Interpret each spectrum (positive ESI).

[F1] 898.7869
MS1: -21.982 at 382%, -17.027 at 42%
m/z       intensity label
898.791   100.00    C57H104NO6+ precursor
601.520   74.95     C39H69O4+
599.498   57.23
81.070    56.01     C6H9+
91.954    51.12
95.086    43.31     C7H11+
97.102    38.38     C7H13+
838.752   35.16
109.101   31.52     C8H13+
121.101   31.23     C9H13+
Interpretation: C57H104NO6+; most likely C57H100O6 as [M+NH4]+. No structure assigned. Likely class: Glycerolipids. Elutes at 21.5 min. Energy setting: 27.5.

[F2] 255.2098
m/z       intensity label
255.211   100.00    C19H27+ precursor
159.118   6.23      C12H15+ (C7H12 lost)
173.133   5.28      C13H17+ (C6H10 lost)
147.117   4.16      C11H15+
145.102   3.87      C11H13+
199.149   3.03      C15H19+ (C4H8 lost)
109.102   2.32      C8H13+
161.134   2.23      C12H17+ (C7H10 lost)
133.102   2.03      C10H13+
107.086   1.82      C8H11+
Interpretation: The ion is C19H27+. Likely class: Steroids and steroid derivatives. Elutes at 21.6 min. Energy setting: 27.5.
Chance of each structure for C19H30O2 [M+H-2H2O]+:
- CC12C=CCC1C1C(O)CC3CC(O)CCC3(C)C1CC2: 0.10
- something else: 0.90

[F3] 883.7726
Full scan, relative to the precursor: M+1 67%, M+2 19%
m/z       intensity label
883.775   100.00    C55H104NaO6+ precursor
627.534   13.96     C39H72NaO4+
599.502   13.31     C37H68NaO4+
605.554   12.84
601.517   11.36
91.952    11.14
579.538   10.97
577.522   10.88
81.070    4.97      C6H9+
95.086    4.90      C7H11+
Interpretation: C55H104NaO6+; most likely C55H104O6 as [M+Na]+. No structure assigned. Likely class: Glycerolipids. Elutes at 21.4 min. Energy setting: 27.5.

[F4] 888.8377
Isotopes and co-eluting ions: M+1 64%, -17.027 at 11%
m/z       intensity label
71.086    100.00    C5H11+
85.101    84.62     C6H13+
591.573   43.65     C39H75O3+
91.953    31.67
601.519   25.05
83.086    18.52     C6H11+
589.558   15.98     C39H73O3+
81.070    14.49     C6H9+
95.086    14.48     C7H11+
97.101    14.45     C7H13+
Interpretation: Best ion formula, uncertain: C57H110NO5+. Elutes at 21.7 min. Energy setting: 27.5.

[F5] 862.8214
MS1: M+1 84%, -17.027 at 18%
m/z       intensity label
71.086    100.00    C5H11+
91.952    74.17
85.101    68.95     C6H13+
83.086    62.01     C6H11+
97.102    44.87     C7H13+
563.541   43.99     C37H71O3+
69.070    36.57     C5H9+
81.070    27.22     C6H9+
95.086    26.64     C7H11+
588.937   20.64
Interpretation: Best ion formula, uncertain: C55H108NO5+. Elutes at 21.6 min. Energy setting: 27.5.

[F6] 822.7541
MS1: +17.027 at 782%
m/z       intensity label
549.489   100.00    C35H65O4+
91.953    93.60
95.086    63.96     C7H11+
577.518   55.66     C37H69O4+
523.472   48.19     C33H63O4+
81.070    43.41     C6H9+
71.086    42.87     C5H11+
83.086    40.58     C6H11+
57.070    39.50     C4H9+
109.102   36.57     C8H13+
Interpretation: The ion is C51H100NO6+. Likely class: Glycerolipids. Elutes at 21.3 min. Energy setting: 27.5.

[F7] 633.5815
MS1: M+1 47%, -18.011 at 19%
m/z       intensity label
95.086    100.00    C7H11+
71.086    87.16     C5H11+
83.086    75.78     C6H11+
81.070    73.88     C6H9+
57.070    73.54     C4H9+
97.102    72.22     C7H13+
109.102   71.29     C8H13+
69.070    56.79     C5H9+
85.101    53.61     C6H13+
633.579   50.88     C41H77O4+ precursor
Interpretation: The ion is C41H77O4+. Likely class: Glycerolipids. Elutes at 21.7 min. Energy setting: 27.5.

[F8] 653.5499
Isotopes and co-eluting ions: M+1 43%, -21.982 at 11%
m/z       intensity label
81.070    100.00    C6H9+
95.086    89.50     C7H11+
653.550   86.33     C43H73O4+ precursor
83.086    73.00     C6H11+
67.055    72.56     C5H7+
121.102   61.82     C9H13+
91.951    52.88
109.102   49.46     C8H13+
105.070   45.73     C8H9+
135.117   45.56     C10H15+
Interpretation: The ion is C43H73O4+. Likely class: Glycerolipids. Elutes at 20.9 min. Energy setting: 27.5.

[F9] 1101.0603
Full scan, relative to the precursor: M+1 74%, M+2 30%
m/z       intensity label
801.771   100.00    C53H101O4+
577.524   94.92
827.781   75.73     C54H101NO4+•
83.086    57.71     C6H11+
123.117   41.92     C9H15+
97.102    39.36     C7H13+
91.954    38.33
81.071    37.57     C6H9+
226.951   37.50
944.953   36.77
Interpretation: The ion is C71H138NO6+. Likely class: Glycerolipids. Elutes at 23.4 min. Energy setting: 27.5.

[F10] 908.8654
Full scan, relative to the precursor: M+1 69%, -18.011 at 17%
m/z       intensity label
607.567   100.00    C39H75O4+
91.950    96.88
635.598   82.32     C41H79O4+
95.086    81.01     C7H11+
71.086    69.73     C5H11+
85.101    54.79     C6H13+
109.102   47.95     C8H13+
523.470   43.26     C33H63O4+
81.070    38.38     C6H9+
663.632   29.59     C43H83O4+
Interpretation: The ion is C57H114NO6+. Likely class: Glycerolipids. Elutes at 22.1 min. Energy setting: 27.5.

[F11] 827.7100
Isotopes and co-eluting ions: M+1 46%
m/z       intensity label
827.712   100.00    C51H96NaO6+ precursor
549.487   18.26
571.471   17.86     C35H64NaO4+
91.950    17.58
95.086    12.33     C7H11+
523.474   12.00
545.455   10.00
599.501   8.41      C37H68NaO4+
71.086    7.06      C5H11+
81.070    6.57      C6H9+
Interpretation: C51H96NaO6+; most likely C51H96O6 as [M+Na]+. No structure assigned. Elutes at 20.9 min. Energy setting: 27.5.

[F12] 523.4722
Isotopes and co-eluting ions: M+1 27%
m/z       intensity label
71.086    100.00    C5H11+
57.070    75.68     C4H9+
95.086    73.83     C7H11+
85.101    65.82     C6H13+
523.474   57.96     C33H63O4+ precursor
109.102   49.78     C8H13+
81.070    40.23     C6H9+
83.086    27.83     C6H11+
91.954    26.93
69.070    21.14     C5H9+
Interpretation: The ion is C33H63O4+. Likely class: Glycerolipids. Elutes at 21.2 min. Energy setting: 27.5.

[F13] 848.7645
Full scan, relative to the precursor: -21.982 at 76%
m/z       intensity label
575.507   100.00    C37H67O4+
549.490   88.92     C35H65O4+
91.953    85.64
95.086    62.70     C7H11+
577.516   57.37
67.055    46.88     C5H7+
83.086    44.12     C6H11+
109.102   42.43     C8H13+
551.507   41.60     C35H67O4+
81.070    35.67     C6H9+
Interpretation: C53H102NO6+; most likely C53H98O6 as [M+NH4]+. No structure assigned. Likely class: Glycerolipids. Elutes at 21.3 min. Energy setting: 27.5.

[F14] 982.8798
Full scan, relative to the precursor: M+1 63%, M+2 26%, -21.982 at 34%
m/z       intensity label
81.070    100.00    C6H9+
685.609   75.93
95.086    70.12     C7H11+
97.102    63.18     C7H13+
91.954    61.13
109.102   55.18     C8H13+
83.086    54.44     C6H11+
93.070    32.74     C7H9+
69.070    31.64     C5H9+
121.101   30.66     C9H13+
Interpretation: The ion is C63H116NO6+. Likely class: Glycerolipids. Elutes at 21.6 min. Energy setting: 27.5.

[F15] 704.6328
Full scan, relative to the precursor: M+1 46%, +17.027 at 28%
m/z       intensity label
383.368   100.00    C28H47+
161.133   36.13     C12H17+
147.117   29.05     C11H15+
135.117   23.88     C10H15+
109.101   23.30     C8H13+
215.180   21.11     C16H23+
175.149   14.10     C13H19+
121.102   13.68     C9H13+
71.086    13.61     C5H11+
163.150   13.24     C12H19+
Interpretation: C48H82NO2+; most likely C48H78O2 as [M+NH4]+. No structure assigned. Likely class: Steroids and steroid derivatives. Elutes at 21.5 min. Energy setting: 27.5.
Chance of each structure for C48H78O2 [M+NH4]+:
- CCCCCC=CCC=CCC=CCCCCCCC(=O)OC1CCC2(C)C(=CCC3C2CCC2(C)C(C(C)C=CC(C)C(C)C)CCC32)C1: 0.50
- CCC=CCC=CCC=CCC=CCCCCCC(=O)OC1CCC2(C)C(=CCC3C2CCC2(C)C(C(C)CCC(CC)C(C)C)CCC32)C1: 0.06
- something else: 0.44

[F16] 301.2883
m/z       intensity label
301.290   100.00    C22H37+ precursor
189.164   19.26     C14H21+
147.117   16.55     C11H15+
175.149   15.19     C13H19+
109.102   14.28     C8H13+
95.086    13.24     C7H11+
161.134   10.55     C12H17+
81.070    9.87      C6H9+
135.118   8.72      C10H15+
121.102   8.39      C9H13+
Interpretation: The ion is C22H37+. Elutes at 21.9 min. Energy setting: 27.5.

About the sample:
MS platform: Thermo Q Exactive Orbitrap
Sample: run type: pooled QC; chromatography: Reversed phase; Thermo Acclaim C30 (150 x 2.1mm,3um); material: Blood (plasma)
Project: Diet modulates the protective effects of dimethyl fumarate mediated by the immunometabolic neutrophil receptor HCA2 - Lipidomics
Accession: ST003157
